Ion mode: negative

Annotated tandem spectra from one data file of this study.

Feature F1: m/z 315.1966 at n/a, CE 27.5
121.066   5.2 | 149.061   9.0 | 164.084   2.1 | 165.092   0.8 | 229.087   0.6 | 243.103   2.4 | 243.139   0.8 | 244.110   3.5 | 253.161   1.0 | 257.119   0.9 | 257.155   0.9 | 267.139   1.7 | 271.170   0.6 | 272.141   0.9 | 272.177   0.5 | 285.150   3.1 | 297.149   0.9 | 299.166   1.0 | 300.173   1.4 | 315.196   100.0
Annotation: The ion is C20H27O3-. Confidence 1.00.
Peak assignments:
  121.066 C8H9O- (loss of C12H18O2)
  149.061 C9H9O2- (loss of C11H18O)
  164.084 C10H12O2-•
  165.092 C10H13O2- (loss of C10H14O)
  229.087 C14H13O3- (loss of C6H14)
  243.103 C15H15O3- (loss of C5H12)
  243.139 C16H19O2- (loss of C4H8O)
  244.110 C15H16O3-•
  253.161 C18H21O- (loss of C2H6O2)
  257.119 C16H17O3- (loss of C4H10)
  257.155 C17H21O2- (loss of C3H6O)
  267.139 C18H19O2- (loss of C2H8O)
  271.170 C18H23O2- (loss of C2H4O)
  272.141 C17H20O3-•
  285.150 C18H21O3- (loss of C2H6)
  299.166 C19H23O3- (loss of CH4)
  300.173 C19H24O3-•
  315.196 C20H27O3- (precursor)

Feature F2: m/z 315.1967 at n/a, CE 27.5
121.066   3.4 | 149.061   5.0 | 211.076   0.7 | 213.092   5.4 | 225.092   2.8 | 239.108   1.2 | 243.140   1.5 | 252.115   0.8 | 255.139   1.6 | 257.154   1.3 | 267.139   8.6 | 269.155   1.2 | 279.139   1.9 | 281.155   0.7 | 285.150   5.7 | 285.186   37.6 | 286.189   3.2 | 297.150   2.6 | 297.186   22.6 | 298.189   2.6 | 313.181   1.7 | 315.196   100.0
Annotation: The ion is C20H27O3-. Confidence 1.00.
Peak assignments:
  121.066 C8H9O- (loss of C12H18O2)
  149.061 C9H9O2- (loss of C11H18O)
  213.092 C14H13O2- (loss of C6H14O)
  255.139 C17H19O2- (loss of C3H8O)
  267.139 C18H19O2- (loss of C2H8O)
  285.150 C18H21O3- (loss of C2H6)
  285.186 C19H25O2- (loss of CH2O)
  297.186 C20H25O2- (loss of H2O)
  315.196 C20H27O3- (precursor)

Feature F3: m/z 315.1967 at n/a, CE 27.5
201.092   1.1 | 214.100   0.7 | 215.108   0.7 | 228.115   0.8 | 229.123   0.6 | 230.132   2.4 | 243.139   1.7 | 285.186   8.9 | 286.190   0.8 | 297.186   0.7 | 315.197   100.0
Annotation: The ion is C20H27O3-. Confidence 1.00.
Peak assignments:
  201.092 C13H13O2- (loss of C7H14O)
  215.108 C14H15O2- (loss of C6H12O)
  229.123 C15H17O2- (loss of C5H10O)
  230.132 C15H18O2-•
  243.139 C16H19O2- (loss of C4H8O)
  285.186 C19H25O2- (loss of CH2O)
  297.186 C20H25O2- (loss of H2O)
  315.197 C20H27O3- (precursor)

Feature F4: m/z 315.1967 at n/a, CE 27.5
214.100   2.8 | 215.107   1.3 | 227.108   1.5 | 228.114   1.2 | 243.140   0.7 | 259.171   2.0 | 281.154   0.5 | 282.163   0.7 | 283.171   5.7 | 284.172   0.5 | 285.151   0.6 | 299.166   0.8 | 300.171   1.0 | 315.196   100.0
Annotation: The ion is C20H27O3-. Confidence 1.00.
Peak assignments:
  214.100 C14H14O2-•
  215.107 C14H15O2- (loss of C6H12O)
  227.108 C15H15O2- (loss of C5H12O)
  243.140 C16H19O2- (loss of C4H8O)
  259.171 C17H23O2- (loss of C3H4O)
  282.163 C19H22O2-•
  283.171 C19H23O2- (loss of CH4O)
  299.166 C19H23O3- (loss of CH4)
  315.196 C20H27O3- (precursor)

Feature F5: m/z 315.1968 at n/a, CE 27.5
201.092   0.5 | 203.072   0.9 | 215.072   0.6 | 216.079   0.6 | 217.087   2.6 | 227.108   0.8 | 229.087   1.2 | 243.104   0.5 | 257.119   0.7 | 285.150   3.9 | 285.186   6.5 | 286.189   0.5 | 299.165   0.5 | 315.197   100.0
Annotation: The ion is C20H27O3-. Confidence 1.00.
Peak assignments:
  201.092 C13H13O2- (loss of C7H14O)
  203.072 C12H11O3- (loss of C8H16)
  215.072 C13H11O3- (loss of C7H16)
  217.087 C13H13O3- (loss of C7H14)
  227.108 C15H15O2- (loss of C5H12O)
  229.087 C14H13O3- (loss of C6H14)
  243.104 C15H15O3- (loss of C5H12)
  257.119 C16H17O3- (loss of C4H10)
  285.150 C18H21O3- (loss of C2H6)
  285.186 C19H25O2- (loss of CH2O)
  299.165 C19H23O3- (loss of CH4)
  315.197 C20H27O3- (precursor)

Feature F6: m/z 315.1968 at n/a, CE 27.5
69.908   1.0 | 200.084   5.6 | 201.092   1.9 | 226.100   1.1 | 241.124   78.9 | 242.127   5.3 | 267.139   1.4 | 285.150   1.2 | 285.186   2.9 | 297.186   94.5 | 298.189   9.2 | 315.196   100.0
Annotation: The ion is C20H27O3-. Confidence 1.00.
Peak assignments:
  241.124 C16H17O2- (loss of C4H10O)
  297.186 C20H25O2- (loss of H2O)
  315.196 C20H27O3- (precursor)

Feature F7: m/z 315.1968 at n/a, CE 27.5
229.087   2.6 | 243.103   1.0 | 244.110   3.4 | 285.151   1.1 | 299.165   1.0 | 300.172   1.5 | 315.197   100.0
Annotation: The ion is C20H27O3-. Confidence 1.00.
Peak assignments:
  229.087 C14H13O3- (loss of C6H14)
  243.103 C15H15O3- (loss of C5H12)
  244.110 C15H16O3-•
  285.151 C18H21O3- (loss of C2H6)
  299.165 C19H23O3- (loss of CH4)
  315.197 C20H27O3- (precursor)

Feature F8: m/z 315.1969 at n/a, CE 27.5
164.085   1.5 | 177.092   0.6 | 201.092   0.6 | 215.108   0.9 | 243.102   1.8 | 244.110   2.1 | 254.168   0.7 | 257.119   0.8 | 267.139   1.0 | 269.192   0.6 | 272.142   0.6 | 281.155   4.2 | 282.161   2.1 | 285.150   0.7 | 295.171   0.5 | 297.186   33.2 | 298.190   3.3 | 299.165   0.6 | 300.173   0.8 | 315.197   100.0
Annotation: The ion is C20H27O3-. Confidence 1.00.
Peak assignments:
  243.102 C15H15O3- (loss of C5H12)
  281.155 C19H21O2- (loss of CH6O)
  297.186 C20H25O2- (loss of H2O)
  315.197 C20H27O3- (precursor)

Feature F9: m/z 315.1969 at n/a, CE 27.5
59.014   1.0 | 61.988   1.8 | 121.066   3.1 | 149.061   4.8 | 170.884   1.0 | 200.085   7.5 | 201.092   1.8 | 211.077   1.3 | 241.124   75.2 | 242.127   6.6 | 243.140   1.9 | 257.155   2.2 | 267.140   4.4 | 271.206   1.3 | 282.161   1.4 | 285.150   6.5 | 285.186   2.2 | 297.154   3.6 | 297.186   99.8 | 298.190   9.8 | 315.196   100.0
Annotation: The ion is C20H27O3-. Confidence 1.00.
Peak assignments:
  149.061 C9H9O2- (loss of C11H18O)
  241.124 C16H17O2- (loss of C4H10O)
  267.140 C18H19O2- (loss of C2H8O)
  285.150 C18H21O3- (loss of C2H6)
  297.186 C20H25O2- (loss of H2O)
  315.196 C20H27O3- (precursor)

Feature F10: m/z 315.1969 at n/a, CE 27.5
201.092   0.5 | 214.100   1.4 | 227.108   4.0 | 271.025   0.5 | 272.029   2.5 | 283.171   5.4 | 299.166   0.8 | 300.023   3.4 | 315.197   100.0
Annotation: The ion is C20H27O3-. Confidence 1.00.
Peak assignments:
  201.092 C13H13O2- (loss of C7H14O)
  214.100 C14H14O2-•
  227.108 C15H15O2- (loss of C5H12O)
  283.171 C19H23O2- (loss of CH4O)
  299.166 C19H23O3- (loss of CH4)
  315.197 C20H27O3- (precursor)

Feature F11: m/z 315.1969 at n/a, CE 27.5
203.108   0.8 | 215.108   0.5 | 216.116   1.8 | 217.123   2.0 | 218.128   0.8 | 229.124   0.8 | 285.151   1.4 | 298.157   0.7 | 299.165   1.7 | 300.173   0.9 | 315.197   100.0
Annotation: The ion is C20H27O3-. Confidence 1.00.
Peak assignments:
  203.108 C13H15O2- (loss of C7H12O)
  215.108 C14H15O2- (loss of C6H12O)
  216.116 C14H16O2-•
  217.123 C14H17O2- (loss of C6H10O)
  229.124 C15H17O2- (loss of C5H10O)
  285.151 C18H21O3- (loss of C2H6)
  299.165 C19H23O3- (loss of CH4)
  300.173 C19H24O3-•
  315.197 C20H27O3- (precursor)

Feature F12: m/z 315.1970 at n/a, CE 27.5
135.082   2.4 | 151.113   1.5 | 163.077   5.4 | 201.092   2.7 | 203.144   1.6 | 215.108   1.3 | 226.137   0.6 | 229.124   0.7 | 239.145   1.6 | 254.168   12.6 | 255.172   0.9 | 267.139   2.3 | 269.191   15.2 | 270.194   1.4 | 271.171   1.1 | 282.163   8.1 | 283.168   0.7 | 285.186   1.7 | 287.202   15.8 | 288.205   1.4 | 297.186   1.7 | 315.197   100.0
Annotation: The ion is C20H27O3-. Confidence 1.00.
Peak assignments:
  135.082 C9H11O- (loss of C11H16O2)
  151.113 C10H15O- (loss of C10H12O2)
  163.077 C10H11O2- (loss of C10H16O)
  201.092 C13H13O2- (loss of C7H14O)
  203.144 C14H19O- (loss of C6H8O2)
  215.108 C14H15O2- (loss of C6H12O)
  229.124 C15H17O2- (loss of C5H10O)
  239.145 C17H19O- (loss of C3H8O2)
  254.168 C18H22O-•
  267.139 C18H19O2- (loss of C2H8O)
  269.191 C19H25O- (loss of CH2O2)
  271.171 C18H23O2- (loss of C2H4O)
  282.163 C19H22O2-•
  285.186 C19H25O2- (loss of CH2O)
  287.202 C19H27O2- (loss of CO)
  297.186 C20H25O2- (loss of H2O)
  315.197 C20H27O3- (precursor)
